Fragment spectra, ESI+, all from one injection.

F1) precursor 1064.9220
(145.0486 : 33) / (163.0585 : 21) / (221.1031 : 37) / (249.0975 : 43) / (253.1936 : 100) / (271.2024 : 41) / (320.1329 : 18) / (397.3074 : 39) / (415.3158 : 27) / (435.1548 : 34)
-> Unassigned. Observed at 235 s.

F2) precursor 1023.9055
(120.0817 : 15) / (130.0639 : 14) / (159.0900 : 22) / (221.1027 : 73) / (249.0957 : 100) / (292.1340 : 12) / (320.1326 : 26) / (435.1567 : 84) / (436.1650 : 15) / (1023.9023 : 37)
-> Unassigned. Observed at 236 s.

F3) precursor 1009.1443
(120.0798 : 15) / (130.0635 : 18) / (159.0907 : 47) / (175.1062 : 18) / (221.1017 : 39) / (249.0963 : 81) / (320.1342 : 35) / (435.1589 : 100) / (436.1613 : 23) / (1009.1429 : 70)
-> Unknown. Observed at 240 s.

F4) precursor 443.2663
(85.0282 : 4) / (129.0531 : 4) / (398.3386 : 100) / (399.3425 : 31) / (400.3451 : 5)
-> Unassigned. Observed at 242 s.

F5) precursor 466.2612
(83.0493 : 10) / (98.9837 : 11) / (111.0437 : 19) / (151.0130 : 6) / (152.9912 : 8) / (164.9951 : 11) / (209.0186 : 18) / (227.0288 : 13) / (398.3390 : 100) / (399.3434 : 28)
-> Unknown. Observed at 247 s.

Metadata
Source: Solanum tuberosum
Instrument: maXis
Study design: Metabolite profiling of potato samples, probably covering several varieties or preparations with three replicates each. The runs include blanks and standard mixes.
Preparation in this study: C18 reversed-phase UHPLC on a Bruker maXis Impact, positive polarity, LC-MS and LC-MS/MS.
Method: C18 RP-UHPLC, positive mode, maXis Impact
Dataset: Food potato 2018
Tags: Food, potato
